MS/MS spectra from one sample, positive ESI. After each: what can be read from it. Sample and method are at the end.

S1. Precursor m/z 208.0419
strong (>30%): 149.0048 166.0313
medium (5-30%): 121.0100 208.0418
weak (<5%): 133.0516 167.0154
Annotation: Composition C10H10NO2S+; not identified further. Observed at 456 s.
Peaks:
- 121.0100: C7H5S+ loss of C3H5NO2
- 149.0048: C8H5OS+ loss of C2H5NO
- 166.0313: C8H8NOS+ loss of C2H2O
- 167.0154: C8H7O2S+ loss of C2H3N
- 208.0418: precursor

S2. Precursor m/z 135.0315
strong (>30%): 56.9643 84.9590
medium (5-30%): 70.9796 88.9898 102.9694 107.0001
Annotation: No confident match or formula. Observed at 461 s.

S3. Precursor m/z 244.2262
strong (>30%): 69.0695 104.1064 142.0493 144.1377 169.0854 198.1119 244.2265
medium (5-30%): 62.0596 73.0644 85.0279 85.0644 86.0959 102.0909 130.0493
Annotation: Ion C14H30NO2+, likely [M+H]+ of C14H29NO2; structure open. Observed at 447 s.
Peaks:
- 62.0596: C2H8NO+ loss of C12H22O
- 69.0695: C5H9+ loss of C9H21NO2
- 73.0644: C4H9O+ loss of C10H21NO
- 85.0279: C4H5O2+ loss of C10H25N
- 85.0644: C5H9O+ loss of C9H21NO
- 86.0959: C5H12N+ loss of C9H18O2
- 102.0909: C5H12NO+ loss of C9H18O
- 104.1064: C5H14NO+ loss of C9H16O
- 144.1377: C8H18NO+ loss of C6H12O
- 244.2265: precursor

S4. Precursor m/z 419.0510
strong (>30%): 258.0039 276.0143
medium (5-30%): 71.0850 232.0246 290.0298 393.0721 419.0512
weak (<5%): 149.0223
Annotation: Not annotated. Observed at 466 s.

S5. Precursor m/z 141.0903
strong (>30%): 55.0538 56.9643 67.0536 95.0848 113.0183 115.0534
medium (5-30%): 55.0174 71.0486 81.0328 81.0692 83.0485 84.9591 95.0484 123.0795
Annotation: Ion C8H13O2+, likely [M+H]+ of C8H12O2; structure open. Observed at 446 s.
Peaks:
- 55.0174: C3H3O+ loss of C5H10O
- 55.0538: C4H7+ loss of C4H6O2
- 67.0536: C5H7+ loss of C3H6O2
- 71.0486: C4H7O+ loss of C4H6O
- 81.0328: C5H5O+ loss of C3H8O
- 81.0692: C6H9+ loss of C2H4O2
- 83.0485: C5H7O+ loss of C3H6O
- 95.0484: C6H7O+ loss of C2H6O
- 95.0848: C7H11+ loss of CH2O2
- 123.0795: C8H11O+ loss of H2O

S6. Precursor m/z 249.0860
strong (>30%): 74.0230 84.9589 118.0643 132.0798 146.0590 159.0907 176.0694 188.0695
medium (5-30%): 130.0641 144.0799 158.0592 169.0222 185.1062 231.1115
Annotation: Ion C12H13N2O4+, likely [M+H]+ of C12H12N2O4; structure open. Observed at 453 s.
Ranked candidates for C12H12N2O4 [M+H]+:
- 2-(carboxyamino)-3-(1H-indol-3-yl)propanoic acid, O=C(O)NC(Cc1c[nH]c2ccccc12)C(=O)O (0.21)
- 3-(2-amino-2-carboxyethyl)indole-1-carboxylic acid, NC(Cc1cn(C(=O)O)c2ccccc12)C(=O)O (0.04)
- none of these (0.75)
Peaks:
- 74.0230: C2H4NO2+ loss of C10H9NO2
- 118.0643: C8H8N+ loss of C4H5NO4
- 130.0641: C9H8N+ loss of C3H5NO4
- 132.0798: C9H10N+ loss of C3H3NO4
- 144.0799: C10H10N+ loss of C2H3NO4
- 146.0590: C9H8NO+ loss of C3H5NO3
- 158.0592: C10H8NO+ loss of C2H5NO3
- 159.0907: C10H11N2+ loss of C2H2O4
- 169.0222: C6H5N2O4+ loss of C6H8
- 176.0694: C10H10NO2+ loss of C2H3NO2
- 188.0695: C11H10NO2+ loss of CH3NO2

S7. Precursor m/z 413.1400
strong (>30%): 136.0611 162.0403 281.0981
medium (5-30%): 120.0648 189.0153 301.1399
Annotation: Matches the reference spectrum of N6-Threonylcarbamoyladenosine. Formula C15H20N6O8, ion [M+H]+, structure CC(O)C(NC(=O)Nc1ncnc2c1ncn2C1OC(CO)C(O)C1O)C(=O)O. Observed at 478 s.
Peaks:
- 120.0648: C4H10NO3+ (piece *NC(C(=O)O)C(C)O)
- 136.0611: C5H6N5+ protonated adenine
- 162.0403: C6H4N5O+

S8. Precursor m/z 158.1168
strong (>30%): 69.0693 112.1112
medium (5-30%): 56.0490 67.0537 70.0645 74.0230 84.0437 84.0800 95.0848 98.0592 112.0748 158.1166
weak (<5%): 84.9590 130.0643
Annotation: Level 3: related to the [M+H-H2O]+ ion of 2-amino-3-hydroxynonanoic acid, CCCCCCC(O)C(N)C(=O)O, with -CH2 (-14.0157 Da). Ion formula C8H16NO2+. The scaffold is a hypothesis. Observed at 446 s.
Peaks:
- 56.0490: C3H6N+ loss of C5H10O2
- 67.0537: C5H7+ loss of C3H9NO2
- 69.0693: C5H9+ loss of C3H7NO2
- 70.0645: C4H8N+ loss of C4H8O2
- 74.0230: C2H4NO2+ loss of C6H12
- 84.0800: C5H10N+ loss of C3H6O2
- 95.0848: C7H11+ loss of CH5NO2
- 112.1112: C7H14N+ loss of CH2O2
- 158.1166: precursor

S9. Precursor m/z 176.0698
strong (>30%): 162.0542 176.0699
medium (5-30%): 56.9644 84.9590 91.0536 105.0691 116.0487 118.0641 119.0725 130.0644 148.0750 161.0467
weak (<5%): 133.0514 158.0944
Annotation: Ion C10H10NO2+, likely [M+H]+ of C10H9NO2; structure open. Observed at 474 s.
Ranked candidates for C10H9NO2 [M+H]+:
- 2-methoxyquinolin-8-ol, COc1ccc2cccc(O)c2n1 (0.15)
- none of these (0.85)
Peaks:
- 91.0536: C7H7+ loss of C3H3NO2
- 105.0691: C8H9+ loss of C2HNO2
- 116.0487: C8H6N+ loss of C2H4O2
- 118.0641: C8H8N+ loss of C2H2O2
- 119.0725: C8H9N+•
- 130.0644: C9H8N+ loss of CH2O2
- 133.0514: C8H7NO+•
- 148.0750: C9H10NO+ loss of CO
- 161.0467: C9H7NO2+•
- 162.0542: C9H8NO2+ loss of CH2
- 176.0699: precursor

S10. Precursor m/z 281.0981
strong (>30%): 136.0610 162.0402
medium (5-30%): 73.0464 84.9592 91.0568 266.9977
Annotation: Ion C10H13N6O4+, likely [M+H]+ of C10H12N6O4; structure open. Observed at 479 s.
Ranked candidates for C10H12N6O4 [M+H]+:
- 3-hydroxy-2-(7H-purin-6-ylcarbamoylamino)butanoic acid, CC(O)C(NC(=O)Nc1ncnc2nc[nH]c12)C(=O)O (0.48)
- none of these (0.52)
Peaks:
- 136.0610: C5H6N5+ loss of C5H7NO4
- 162.0402: C6H4N5O+ loss of C4H9NO3

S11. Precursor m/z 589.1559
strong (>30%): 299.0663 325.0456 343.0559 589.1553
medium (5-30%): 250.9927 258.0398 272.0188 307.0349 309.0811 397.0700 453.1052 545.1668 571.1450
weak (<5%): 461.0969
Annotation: Formula only (level 4): C24H22F2N8O8, [M+H]+. Observed at 478 s.
Peaks:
- 545.1668: C23H23F2N8O6+ loss of CO2
- 571.1450: C24H21F2N8O7+ loss of H2O
- 589.1553: precursor

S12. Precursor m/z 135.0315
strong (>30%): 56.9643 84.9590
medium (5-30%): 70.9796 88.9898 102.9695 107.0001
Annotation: No annotation. Observed at 474 s.

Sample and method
Species: Homo sapiens
Mass spectrometer: Orbitrap Fusion Lumos
Study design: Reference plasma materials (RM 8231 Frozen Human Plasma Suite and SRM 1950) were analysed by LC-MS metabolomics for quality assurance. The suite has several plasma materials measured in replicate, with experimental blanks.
Material: plasma (NIST RM 8231 suite)
Extract: cold ethanol protein precipitation
Group: suite 2 material A
Method: C18 HSS T3, positive mode
Study: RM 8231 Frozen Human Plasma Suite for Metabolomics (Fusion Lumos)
